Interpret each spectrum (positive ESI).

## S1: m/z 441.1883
{"ms2": [[441.1888, 100, "C23H30NaO7+ (precursor)"], [189.0521, 23, "C9H10NaO3+"], [245.0793, 14], [426.1674, 11], [159.0413, 5, "C8H8NaO2+"]]}
Likely formula C23H30O7 ([M+Na]+, ion C23H30NaO7+). (p = 0.97). Observed at 8.0 min.

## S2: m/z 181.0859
{"ms2": [[148.0517, 100, "C9H8O2+•"], [91.0539, 47, "C7H7+"], [137.0595, 43, "C8H9O2+"], [95.0488, 28, "C6H7O+"], [57.9345, 27], [181.0859, 25, "C10H13O3+ (precursor)"], [123.0438, 18, "C7H7O2+"], [79.0539, 18, "C6H7+"], [78.0461, 18, "C6H6+•"], [136.0517, 18, "C8H8O2+•"], [98.9610, 17], [109.0644, 16, "C7H9O+"], [107.0488, 14, "C7H7O+"], [116.9716, 14], [151.0387, 14, "C8H7O3+"], [138.0673, 13, "C8H10O2+•"], [89.0382, 11, "C7H5+"], [90.0460, 10], [108.0566, 9], [120.0567, 9], [106.0410, 9], [111.9682, 8]]}
The ion is C10H13O3+. (p = 1.00). Observed at 8.1 min.
Candidates for C10H14O4 [M+H-H2O]+, with the chance of each: 3,4,5-Trimethoxybenzyl alcohol, COc1cc(CO)cc(OC)c1OC 16%; something else 84%

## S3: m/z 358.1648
{"ms2": [[221.0808, 100, "C12H13O4+"], [121.0646, 35, "C8H9O+"], [190.0622, 31, "C11H10O3+•"], [193.0857, 26, "C11H13O3+"], [206.0571, 11, "C11H10O4+•"], [191.0699, 9, "C11H11O3+"], [191.0335, 8, "C10H7O4+"], [162.0673, 6], [178.0623, 5], [93.0696, 3], [189.0541, 3]]}
The ion is C20H24NO5+. Likely class: Cinnamic acids and derivatives. (p = 1.00). Observed at 6.8 min.

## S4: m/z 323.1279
{"ms2": [[151.0751, 100, "C9H11O2+"], [163.0751, 85, "C10H11O2+"], [149.0595, 84, "C9H9O2+"], [131.0489, 71, "C9H7O+"], [161.0594, 65, "C10H9O2+"], [137.0595, 40, "C8H9O2+"], [135.0439, 28, "C8H7O2+"], [175.0753, 19, "C11H11O2+"], [103.0540, 13, "C8H7+"], [173.0597, 13, "C11H9O2+"], [233.0958, 10, "C17H13O+"], [185.0594, 8, "C12H9O2+"], [187.0753, 6, "C12H11O2+"], [265.1223, 4, "C18H17O2+"], [291.1026, 4], [263.1065, 4, "C18H15O2+"], [205.1012, 4, "C16H13+"], [261.0909, 3], [91.0540, 3], [201.0906, 3], [199.0744, 2], [293.1163, 2]]}
The ion is C20H19O4+. (p = 1.00). Observed at 7.7 min.

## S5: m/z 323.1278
{"ms2": [[151.0754, 100, "C9H11O2+"], [149.0597, 92, "C9H9O2+"], [163.0754, 92, "C10H11O2+"], [131.0492, 78, "C9H7O+"], [161.0598, 73, "C10H9O2+"], [137.0598, 43, "C8H9O2+"], [135.0441, 27, "C8H7O2+"], [175.0756, 20, "C11H11O2+"], [103.0542, 19, "C8H7+"], [173.0600, 13, "C11H9O2+"], [233.0966, 10, "C17H13O+"], [185.0600, 6, "C12H9O2+"], [187.0757, 6, "C12H11O2+"], [291.1028, 4], [143.0490, 4, "C10H7O+"], [265.1229, 4], [205.1012, 4], [91.0542, 3], [261.0912, 3], [263.1070, 2], [293.1171, 2], [119.0491, 2]]}
The ion is C20H19O4+. (p = 1.00). Observed at 8.1 min.

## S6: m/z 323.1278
{"ms2": [[163.0753, 100, "C10H11O2+"], [149.0596, 94, "C9H9O2+"], [151.0753, 89, "C9H11O2+"], [131.0490, 78, "C9H7O+"], [161.0596, 75, "C10H9O2+"], [137.0597, 43, "C8H9O2+"], [135.0440, 31, "C8H7O2+"], [103.0540, 25, "C8H7+"], [175.0754, 20, "C11H11O2+"], [233.0965, 11, "C17H13O+"], [173.0596, 11, "C11H9O2+"], [185.0596, 6, "C12H9O2+"], [187.0753, 6, "C12H11O2+"], [143.0491, 6, "C10H7O+"], [261.0907, 4, "C18H13O2+"], [291.1022, 4], [263.1060, 4], [199.0750, 4], [265.1224, 3], [91.0540, 3], [293.1172, 3], [205.1018, 3]]}
The ion is C20H19O4+. (p = 1.00). Observed at 8.0 min.

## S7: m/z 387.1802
{"ms2": [[181.0859, 100, "C10H13O3+"], [137.0597, 20, "C8H9O2+"], [167.0704, 13, "C9H11O3+"], [151.0754, 5, "C9H11O2+"], [166.0625, 5], [148.0519, 4]]}
The ion is C22H27O6+. (p = 1.00). Observed at 7.2 min.

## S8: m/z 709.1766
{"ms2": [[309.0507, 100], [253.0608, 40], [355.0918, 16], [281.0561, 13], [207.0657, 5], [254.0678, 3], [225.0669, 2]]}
Unknown. Observed at 6.6 min.

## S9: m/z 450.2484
{"ms2": [[167.0701, 100, "C9H11O3+"], [181.0858, 56, "C10H13O3+"], [151.0752, 19, "C9H11O2+"], [137.0594, 4, "C8H9O2+"], [205.0861, 3], [165.0906, 2], [177.0909, 2]]}
The ion is C24H36NO7+. (p = 0.99). Observed at 7.3 min.

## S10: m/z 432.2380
{"ms2": [[167.0703, 100, "C9H11O3+"], [181.0859, 27, "C10H13O3+"], [151.0752, 21, "C9H11O2+"], [89.0597, 6], [151.1717, 3]]}
The ion is C24H34NO6+. (p = 0.96). Observed at 7.3 min.

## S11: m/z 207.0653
{"ms2": [[91.0540, 100, "C7H7+"], [119.0488, 56, "C8H7O+"], [115.9638, 49], [147.0439, 28, "C9H7O2+"], [149.0233, 14, "C8H5O3+"], [98.9611, 13], [116.9717, 11], [65.0383, 10, "C5H5+"], [164.0470, 9], [95.0488, 9, "C6H7O+"], [89.0384, 7, "C7H5+"], [146.0354, 5], [79.0539, 5, "C6H7+"], [136.0518, 5], [74.9374, 5], [84.9458, 4], [92.0356, 4]]}
The ion is C11H11O4+. (p = 1.00). Observed at 6.4 min.
Candidates, with the chance of each: Sinapic acid, COc1cc(C=CC(=O)O)cc(OC)c1O as [M+H-H2O]+ 30%; 3-(4-hydroxy-3,5-dimethoxyphenyl)prop-2-ynal, COc1cc(C#CC=O)cc(OC)c1O as [M+H]+ 6%; something else 64%

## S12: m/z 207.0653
{"ms2": [[91.0540, 100, "C7H7+"], [115.9639, 96], [119.0490, 53, "C8H7O+"], [116.9717, 40], [129.0697, 23, "C10H9+"], [147.0440, 20, "C9H7O2+"], [149.0236, 16, "C8H5O3+"], [164.0466, 16, "C9H8O3+•"], [133.9746, 14], [98.9612, 12], [95.0857, 10], [84.9455, 9], [103.0539, 9, "C8H7+"], [95.0490, 9, "C6H7O+"], [136.0515, 8], [105.0699, 8, "C8H9+"], [174.0666, 8], [93.0691, 6, "C7H9+"], [57.9349, 6], [73.0649, 6], [145.0638, 6, "C10H9O+"], [65.0386, 6, "C5H5+"]]}
The ion is C11H11O4+. (p = 1.00). Observed at 7.0 min.
Candidates, with the chance of each: Sinapic acid, COc1cc(C=CC(=O)O)cc(OC)c1O as [M+H-H2O]+ 30%; 3-(4-hydroxy-3,5-dimethoxyphenyl)prop-2-ynal, COc1cc(C#CC=O)cc(OC)c1O as [M+H]+ 6%; something else 64%

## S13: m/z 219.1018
{"ms2": [[174.0676, 100, "C11H10O2+•"], [129.0697, 95, "C10H9+"], [131.0855, 86, "C10H11+"], [141.0698, 79, "C11H9+"], [158.0725, 36, "C11H10O+•"], [189.0910, 36, "C12H13O2+"], [157.0647, 29, "C11H9O+"], [91.0541, 29, "C7H7+"], [159.0805, 23, "C11H11O+"], [186.0675, 20, "C12H10O2+•"], [169.0647, 16, "C12H9O+"], [115.0542, 16, "C9H7+"], [128.0619, 15, "C10H8+•"], [201.0909, 14, "C13H13O2+"], [131.0491, 14, "C9H7O+"], [145.0647, 11, "C10H9O+"], [144.0570, 11, "C10H8O+•"], [146.0726, 11, "C10H10O+•"], [170.0726, 11, "C12H10O+•"], [175.0752, 9, "C11H11O2+"], [137.0594, 8, "C8H9O2+"], [161.0960, 7, "C11H13O+"]]}
The ion is C13H15O3+. (p = 1.00). Observed at 7.5 min.

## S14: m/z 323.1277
{"ms2": [[131.0490, 100, "C9H7O+"], [161.0597, 55, "C10H9O2+"], [149.0597, 53, "C9H9O2+"], [163.0753, 51, "C10H11O2+"], [151.0753, 37, "C9H11O2+"], [162.0653, 29], [164.0794, 25], [137.0596, 24, "C8H9O2+"], [175.0755, 24, "C11H11O2+"], [173.0598, 23, "C11H9O2+"], [150.0643, 22], [152.0787, 22], [135.0440, 22, "C8H7O2+"], [103.0540, 20, "C8H7+"], [132.0527, 18], [160.0519, 16, "C10H8O2+•"], [148.0521, 11, "C9H8O2+•"], [138.0632, 10], [133.0646, 8, "C9H9O+"], [187.0757, 8, "C12H11O2+"], [188.0833, 7], [186.0661, 7]]}
The ion is C20H19O4+. (p = 1.00). Observed at 8.0 min.

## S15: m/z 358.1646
{"ms2": [[175.0390, 100, "C10H7O3+"], [207.0654, 67, "C11H11O4+"], [135.0802, 58, "C9H11O+"], [147.0439, 53, "C9H7O2+"], [119.0490, 29, "C8H7O+"], [91.0538, 7, "C7H7+"], [105.0697, 5, "C8H9+"], [120.0567, 3], [344.7678, 3], [213.9531, 3], [61.8881, 3]]}
The ion is C20H24NO5+. (p = 1.00). Observed at 7.4 min.

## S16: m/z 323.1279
{"ms2": [[151.0751, 100, "C9H11O2+"], [149.0595, 88, "C9H9O2+"], [163.0752, 82, "C10H11O2+"], [131.0489, 71, "C9H7O+"], [161.0595, 66, "C10H9O2+"], [137.0596, 40, "C8H9O2+"], [135.0439, 24, "C8H7O2+"], [175.0753, 24, "C11H11O2+"], [103.0539, 14, "C8H7+"], [173.0596, 13, "C11H9O2+"], [233.0961, 10, "C17H13O+"], [187.0752, 7, "C12H11O2+"], [185.0595, 7, "C12H9O2+"], [261.0908, 4, "C18H13O2+"], [291.1017, 4], [91.0541, 4], [205.1004, 3], [263.1066, 3], [265.1227, 3], [169.0649, 3], [199.0755, 3], [293.1169, 3]]}
The ion is C20H19O4+. (p = 1.00). Observed at 7.8 min.

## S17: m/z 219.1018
{"ms2": [[129.0697, 100, "C10H9+"], [174.0677, 96, "C11H10O2+•"], [131.0855, 86, "C10H11+"], [141.0699, 76, "C11H9+"], [158.0726, 33, "C11H10O+•"], [189.0908, 31, "C12H13O2+"], [91.0540, 30, "C7H7+"], [159.0807, 24, "C11H11O+"], [157.0647, 23, "C11H9O+"], [186.0677, 22, "C12H10O2+•"], [128.0618, 21, "C10H8+•"], [169.0645, 18, "C12H9O+"], [201.0909, 17, "C13H13O2+"], [115.0543, 16, "C9H7+"], [55.9342, 16], [144.0569, 14, "C10H8O+•"], [146.0728, 13, "C10H10O+•"], [145.0643, 13, "C10H9O+"], [137.0600, 10, "C8H9O2+"], [117.0696, 10, "C9H9+"], [131.0492, 10, "C9H7O+"], [119.0852, 9, "C9H11+"]]}
The ion is C13H15O3+. (p = 1.00). Observed at 7.0 min.

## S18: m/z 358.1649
{"ms2": [[175.0389, 100, "C10H7O3+"], [207.0653, 78, "C11H11O4+"], [135.0801, 65, "C9H11O+"], [137.0595, 64, "C8H9O2+"], [147.0439, 47, "C9H7O2+"], [136.0517, 43, "C8H8O2+•"], [119.0488, 33, "C8H7O+"], [131.0489, 24, "C9H7O+"], [135.0439, 20, "C8H7O2+"], [138.0671, 15, "C8H10O2+•"], [123.0438, 10, "C7H7O2+"], [105.0696, 8, "C8H9+"], [145.0645, 8, "C10H9O+"], [107.0489, 7, "C7H7O+"], [91.0538, 7, "C7H7+"], [150.0673, 7], [78.0461, 7], [103.0539, 7, "C8H7+"], [81.0332, 6, "C5H5O+"], [173.0586, 5, "C11H9O2+"], [163.0754, 4, "C10H11O2+"], [164.0828, 4]]}
The ion is C20H24NO5+. (p = 1.00). Observed at 7.7 min.

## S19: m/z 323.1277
{"ms2": [[151.0753, 100, "C9H11O2+"], [163.0753, 88, "C10H11O2+"], [149.0597, 87, "C9H9O2+"], [131.0491, 73, "C9H7O+"], [161.0597, 64, "C10H9O2+"], [137.0597, 39, "C8H9O2+"], [135.0440, 30, "C8H7O2+"], [175.0754, 24, "C11H11O2+"], [103.0541, 14, "C8H7+"], [173.0598, 12, "C11H9O2+"], [233.0964, 9, "C17H13O+"], [185.0597, 7, "C12H9O2+"], [187.0754, 6, "C12H11O2+"], [205.1010, 4, "C16H13+"], [265.1222, 4], [291.1017, 4], [263.1068, 3], [261.0913, 3], [293.1180, 3], [91.0541, 3], [136.0520, 3], [199.0751, 2]]}
The ion is C20H19O4+. (p = 1.00). Observed at 7.7 min.

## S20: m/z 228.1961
{"ms2": [[95.0853, 100, "C7H11+"], [67.0540, 65, "C5H7+"], [81.0697, 59, "C6H9+"], [55.0541, 57, "C4H7+"], [109.1011, 31, "C8H13+"], [55.9343, 20], [83.0853, 20, "C6H11+"], [69.0697, 17, "C5H9+"], [93.0697, 11, "C7H9+"], [79.0540, 9, "C6H7+"], [90.9475, 8], [97.1011, 7, "C7H13+"], [91.0540, 7, "C7H7+"], [57.0698, 5, "C4H9+"], [105.0697, 5, "C8H9+"], [133.1011, 5, "C10H13+"], [85.0646, 4, "C5H9O+"], [119.0855, 4, "C9H11+"], [107.0854, 4], [72.9370, 4], [113.9636, 3], [73.9447, 3]]}
The ion is C13H26NO2+. (p = 1.00). Observed at 8.4 min.

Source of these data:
Organism or sample type: Piper
Mass spectrometer: Orbitrap ID-X
Preparation in this study: Leaf tissue extracted with ethanol/water (75:25); LC-HRMS on Orbitrap ID-X, dd-MS2 acquisition, 1 uL injection.
This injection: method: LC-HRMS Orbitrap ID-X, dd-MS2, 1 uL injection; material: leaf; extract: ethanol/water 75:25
Study: Piper Plants LC-HRMS Screening
